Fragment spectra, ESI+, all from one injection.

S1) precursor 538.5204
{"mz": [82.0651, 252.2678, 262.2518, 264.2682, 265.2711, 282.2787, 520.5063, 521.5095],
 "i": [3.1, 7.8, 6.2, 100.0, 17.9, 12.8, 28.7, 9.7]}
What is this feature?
ceramide; Cer 18:1;O2/16:0; C34H67NO3; [M+H]+. Elutes at 1344 s.
Assigned peaks: 264.2682 = C18H34N+; 282.2787 = C18H36NO+

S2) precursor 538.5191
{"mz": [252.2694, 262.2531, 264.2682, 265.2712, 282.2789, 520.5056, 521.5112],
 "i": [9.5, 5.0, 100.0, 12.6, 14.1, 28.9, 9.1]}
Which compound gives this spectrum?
Cer 18:1;O2/16:0, C34H67NO3, [M+H]+; ceramide by its class-specific fragments. Double-bond positions are not determined. Elutes at 1346 s.
Assigned peaks: 252.2694 = C17H34N+; 262.2531 = C18H32N+; 264.2682 = C18H34N+; 282.2789 = C18H36NO+

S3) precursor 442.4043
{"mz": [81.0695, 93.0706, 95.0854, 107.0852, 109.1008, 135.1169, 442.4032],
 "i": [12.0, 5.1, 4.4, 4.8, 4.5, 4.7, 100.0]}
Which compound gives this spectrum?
Tentative composition C30H52NO+. Elutes at 1347 s.
Assigned peaks: 81.0695 = C6H9+; 93.0706 = C7H9+; 95.0854 = C7H11+; 107.0852 = C8H11+; 109.1008 = C8H13+; 135.1169 = C10H15+; 442.4032 = C30H52NO+ (precursor)

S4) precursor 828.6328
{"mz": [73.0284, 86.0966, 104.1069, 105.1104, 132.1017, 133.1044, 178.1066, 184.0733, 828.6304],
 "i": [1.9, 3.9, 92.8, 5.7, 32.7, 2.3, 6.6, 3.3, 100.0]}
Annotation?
Level 3: C50H85NO8 | [M+H]+ | DGCC 40:6 or isomer. (DGCC betaine lipid). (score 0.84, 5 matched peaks). Elutes at 1362 s.
Assigned peaks: 104.1069 = C5H14NO+; 132.1017 = C6H14NO2+; 828.6304 = C50H86NO8+ (precursor)

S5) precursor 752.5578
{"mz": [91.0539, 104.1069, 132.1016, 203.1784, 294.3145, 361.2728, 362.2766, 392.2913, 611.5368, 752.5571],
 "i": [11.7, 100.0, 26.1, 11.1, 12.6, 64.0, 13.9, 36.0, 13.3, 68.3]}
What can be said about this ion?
Lipid PE O-38:5 (C43H78NO7P, [M+H]+); chains and positions are not fixed. Elutes at 1364 s.
Assigned peaks: 91.0539 = C7H7+; 104.1069 = C5H14NO+; 132.1016 = C6H14NO2+; 361.2728 = C23H37O3+; 392.2913 = C20H43NO4P+; 752.5571 = C43H79NO7P+ (precursor)

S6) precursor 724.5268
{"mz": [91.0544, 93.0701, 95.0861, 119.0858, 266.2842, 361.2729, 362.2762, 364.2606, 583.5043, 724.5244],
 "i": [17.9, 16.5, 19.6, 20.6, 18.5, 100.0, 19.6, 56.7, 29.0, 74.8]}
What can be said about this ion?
Formula only (level 4): ion C41H75NO7P+; adduct uncertain. Elutes at 1376 s.
Assigned peaks: 91.0544 = C7H7+; 93.0701 = C7H9+; 95.0861 = C7H11+; 119.0858 = C9H11+; 266.2842 = C18H36N+; 361.2729 = C23H37O3+; 364.2606 = C18H39NO4P+; 724.5244 = C41H75NO7P+ (precursor)

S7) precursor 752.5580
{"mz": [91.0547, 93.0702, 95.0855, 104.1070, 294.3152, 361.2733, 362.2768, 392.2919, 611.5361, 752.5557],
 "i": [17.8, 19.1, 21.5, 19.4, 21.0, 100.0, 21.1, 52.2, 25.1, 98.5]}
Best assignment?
Formula only (level 4): ion C43H79NO7P+; adduct uncertain. Elutes at 1380 s.
Assigned peaks: 91.0547 = C7H7+; 93.0702 = C7H9+; 95.0855 = C7H11+; 104.1070 = C5H14NO+; 294.3152 = C20H40N+; 361.2733 = C23H37O3+; 392.2919 = C20H43NO4P+; 752.5557 = C43H79NO7P+ (precursor)

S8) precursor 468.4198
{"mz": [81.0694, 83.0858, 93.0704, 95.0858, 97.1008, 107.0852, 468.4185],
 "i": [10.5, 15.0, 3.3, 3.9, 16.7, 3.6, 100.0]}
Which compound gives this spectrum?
Best formula C32H53NO as [M+H]+; not identified further. Elutes at 1385 s.
Assigned peaks: 81.0694 = C6H9+; 83.0858 = C6H11+; 93.0704 = C7H9+; 95.0858 = C7H11+; 97.1008 = C7H13+; 107.0852 = C8H11+; 468.4185 = C32H54NO+ (precursor)

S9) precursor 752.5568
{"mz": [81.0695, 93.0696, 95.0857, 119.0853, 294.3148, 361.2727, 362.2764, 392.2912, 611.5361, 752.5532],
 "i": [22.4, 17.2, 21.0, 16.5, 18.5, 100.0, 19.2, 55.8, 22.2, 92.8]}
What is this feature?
Tentative: PE O-38:5 (C43H78NO7P, [M+H]+). Class: ether phosphatidylethanolamine. Elutes at 1393 s.
Assigned peaks: 81.0695 = C6H9+; 93.0696 = C7H9+; 95.0857 = C7H11+; 119.0853 = C9H11+; 294.3148 = C20H40N+; 361.2727 = C23H37O3+; 392.2912 = C24H40O4+•; 752.5532 = C43H79NO7P+ (precursor)

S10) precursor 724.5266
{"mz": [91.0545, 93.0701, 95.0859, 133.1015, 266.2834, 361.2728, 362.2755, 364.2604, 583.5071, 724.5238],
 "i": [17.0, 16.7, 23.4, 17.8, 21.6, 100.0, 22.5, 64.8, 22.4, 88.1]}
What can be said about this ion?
Level 4: C41H75NO7P+. Elutes at 1407 s.
Assigned peaks: 91.0545 = C7H7+; 93.0701 = C7H9+; 95.0859 = C7H11+; 133.1015 = C10H13+; 361.2728 = C23H37O3+; 364.2604 = C18H39NO4P+; 583.5071 = C39H67O3+; 724.5238 = C41H75NO7P+ (precursor)

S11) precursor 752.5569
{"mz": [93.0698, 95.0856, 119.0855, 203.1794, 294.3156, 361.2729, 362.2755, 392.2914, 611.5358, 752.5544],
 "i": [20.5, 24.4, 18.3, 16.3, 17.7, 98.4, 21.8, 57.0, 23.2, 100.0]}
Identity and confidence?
Level 4: C43H79NO7P+. Elutes at 1410 s.
Assigned peaks: 93.0698 = C7H9+; 95.0856 = C7H11+; 119.0855 = C9H11+; 203.1794 = C15H23+; 294.3156 = C20H40N+; 361.2729 = C23H37O3+; 392.2914 = C20H43NO4P+; 752.5544 = C43H79NO7P+ (precursor)

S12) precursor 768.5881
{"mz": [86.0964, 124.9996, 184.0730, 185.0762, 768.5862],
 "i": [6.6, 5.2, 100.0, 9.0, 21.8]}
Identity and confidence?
[M+H]+ of PC O-36:4, C44H82NO7P (rule-based lipid annotation). Elutes at 1411 s.
Assigned peaks: 86.0964 = C5H12N+; 124.9996 = C2H6O4P+; 768.5862 = C44H83NO7P+ (precursor)

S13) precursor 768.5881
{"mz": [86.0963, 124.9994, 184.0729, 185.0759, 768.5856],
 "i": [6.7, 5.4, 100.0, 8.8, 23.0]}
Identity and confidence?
ether phosphatidylcholine; PC O-36:4; C44H82NO7P; [M+H]+. Elutes at 1412 s.
Assigned peaks: 86.0963 = C5H12N+; 124.9994 = C2H6O4P+; 768.5856 = C44H83NO7P+ (precursor)

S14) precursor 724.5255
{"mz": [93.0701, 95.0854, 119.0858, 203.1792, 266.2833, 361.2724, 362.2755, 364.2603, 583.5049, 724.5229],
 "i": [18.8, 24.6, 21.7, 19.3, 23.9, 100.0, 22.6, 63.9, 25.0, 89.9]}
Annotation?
Formula only (level 4): ion C41H75NO7P+; adduct uncertain. Elutes at 1420 s.
Assigned peaks: 93.0701 = C7H9+; 95.0854 = C7H11+; 119.0858 = C9H11+; 203.1792 = C15H23+; 364.2603 = C18H39NO4P+; 724.5229 = C41H75NO7P+ (precursor)

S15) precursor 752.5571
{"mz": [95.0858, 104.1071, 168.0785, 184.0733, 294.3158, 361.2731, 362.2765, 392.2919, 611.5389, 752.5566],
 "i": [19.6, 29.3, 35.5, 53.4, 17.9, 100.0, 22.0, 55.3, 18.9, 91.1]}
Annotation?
Composition C43H79NO7P+; not identified further. Class: Glycerophospholipids. Elutes at 1422 s.
Assigned peaks: 95.0858 = C7H11+; 104.1071 = C5H14NO+; 168.0785 = C5H15NO3P+; 294.3158 = C20H40N+; 361.2731 = C23H37O3+; 392.2919 = C20H43NO4P+; 611.5389 = C41H71O3+; 752.5566 = C43H79NO7P+ (precursor)

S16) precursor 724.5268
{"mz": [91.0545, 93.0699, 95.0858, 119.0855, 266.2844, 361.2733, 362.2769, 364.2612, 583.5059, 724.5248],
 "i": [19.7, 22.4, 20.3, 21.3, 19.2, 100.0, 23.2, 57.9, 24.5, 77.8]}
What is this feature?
Composition C41H75NO7P+; not identified further. Class: Glycerophospholipids. Elutes at 1422 s.
Assigned peaks: 91.0545 = C7H7+; 93.0699 = C7H9+; 95.0858 = C7H11+; 119.0855 = C9H11+; 266.2844 = C18H36N+; 361.2733 = C23H37O3+; 364.2612 = C18H39NO4P+; 724.5248 = C41H75NO7P+ (precursor)

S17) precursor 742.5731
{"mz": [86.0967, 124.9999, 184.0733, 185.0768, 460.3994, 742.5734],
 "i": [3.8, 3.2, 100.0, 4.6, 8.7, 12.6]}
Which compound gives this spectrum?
Lipid: PC O-34:3 (C42H80NO7P, [M+H]+). Only the total of carbons and double bonds is known. Elutes at 1423 s.

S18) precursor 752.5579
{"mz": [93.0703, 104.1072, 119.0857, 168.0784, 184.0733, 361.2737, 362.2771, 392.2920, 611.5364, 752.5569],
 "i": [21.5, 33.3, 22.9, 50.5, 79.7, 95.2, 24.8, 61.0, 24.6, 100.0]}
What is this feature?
Composition C43H79NO7P+; not identified further. Class: Glycerophospholipids. Elutes at 1423 s.
Assigned peaks: 93.0703 = C7H9+; 104.1072 = C5H14NO+; 119.0857 = C9H11+; 168.0784 = C5H15NO3P+; 361.2737 = C23H37O3+; 392.2920 = C20H43NO4P+; 752.5569 = C43H79NO7P+ (precursor)

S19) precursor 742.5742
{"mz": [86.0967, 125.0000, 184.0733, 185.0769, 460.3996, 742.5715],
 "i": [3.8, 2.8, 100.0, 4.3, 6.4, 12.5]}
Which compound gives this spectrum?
Lipid: PC O-34:3 (C42H80NO7P, [M+H]+). Elutes at 1424 s.

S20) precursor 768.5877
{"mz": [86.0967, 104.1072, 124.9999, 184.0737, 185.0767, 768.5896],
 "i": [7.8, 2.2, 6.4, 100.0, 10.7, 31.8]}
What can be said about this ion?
Lipid: PC O-36:4 (C44H82NO7P, [M+H]+). Elutes at 1427 s.
Assigned peaks: 86.0967 = C5H12N+; 124.9999 = C2H6O4P+; 768.5896 = C44H83NO7P+ (precursor)

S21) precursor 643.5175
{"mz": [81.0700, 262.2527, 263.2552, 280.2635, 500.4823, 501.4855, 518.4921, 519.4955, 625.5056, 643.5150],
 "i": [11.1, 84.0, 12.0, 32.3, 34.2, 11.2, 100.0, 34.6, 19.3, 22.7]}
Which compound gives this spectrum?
Likely formula C36H71N2O5P ([M+H]+, ion C36H72N2O5P+). Elutes at 1432 s.
Assigned peaks: 81.0700 = C6H9+; 262.2527 = C18H32N+; 280.2635 = C18H34NO+; 500.4823 = C34H62NO+; 518.4921 = C34H64NO2+; 625.5056 = C36H70N2O4P+; 643.5150 = C36H72N2O5P+ (precursor)
Possible structures for C36H71N2O5P [M+H]+ (probability): CCCCCCCCCC=CCCC=CC(O)C(COP(=O)(O)CCN)NC(=O)CCCCCCCCCCCCCCC: 34%; other: 66%

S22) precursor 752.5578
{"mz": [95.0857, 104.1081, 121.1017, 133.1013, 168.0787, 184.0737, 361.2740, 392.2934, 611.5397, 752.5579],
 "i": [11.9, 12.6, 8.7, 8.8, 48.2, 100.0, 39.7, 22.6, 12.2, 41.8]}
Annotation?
Composition C43H79NO7P+; not identified further. Class: Glycerophospholipids. Elutes at 1438 s.
Assigned peaks: 95.0857 = C7H11+; 104.1081 = C5H14NO+; 121.1017 = C9H13+; 133.1013 = C10H13+; 168.0787 = C5H15NO3P+; 361.2740 = C23H37O3+; 392.2934 = C20H43NO4P+; 611.5397 = C41H71O3+; 752.5579 = C43H79NO7P+ (precursor)

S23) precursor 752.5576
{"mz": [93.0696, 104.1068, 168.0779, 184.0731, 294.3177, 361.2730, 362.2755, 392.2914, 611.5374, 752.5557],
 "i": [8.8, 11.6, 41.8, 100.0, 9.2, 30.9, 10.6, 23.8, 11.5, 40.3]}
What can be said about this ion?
Composition C43H79NO7P+; not identified further. Class: Glycerophospholipids. Elutes at 1440 s.
Assigned peaks: 93.0696 = C7H9+; 104.1068 = C5H14NO+; 168.0779 = C5H15NO3P+; 361.2730 = C23H37O3+; 392.2914 = C20H43NO4P+; 752.5557 = C43H79NO7P+ (precursor)

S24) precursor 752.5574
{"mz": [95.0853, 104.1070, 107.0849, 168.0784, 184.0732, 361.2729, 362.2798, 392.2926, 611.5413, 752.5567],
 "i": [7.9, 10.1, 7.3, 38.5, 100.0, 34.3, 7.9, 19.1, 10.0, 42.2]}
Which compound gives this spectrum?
Composition C43H79NO7P+; not identified further. Class: Glycerophospholipids. Elutes at 1441 s.
Assigned peaks: 95.0853 = C7H11+; 104.1070 = C5H14NO+; 107.0849 = C8H11+; 168.0784 = C5H15NO3P+; 361.2729 = C23H37O3+; 392.2926 = C20H43NO4P+; 611.5413 = C41H71O3+; 752.5567 = C43H79NO7P+ (precursor)

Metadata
Sample origin: Orbicella faveolata
MS platform: impact II
Preparation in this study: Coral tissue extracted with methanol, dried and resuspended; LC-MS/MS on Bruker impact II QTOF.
Health: SCTLD present
Setting: Sand
Treatment: amoxicillin
Material: coral tissue extract
Time: Winter
Study: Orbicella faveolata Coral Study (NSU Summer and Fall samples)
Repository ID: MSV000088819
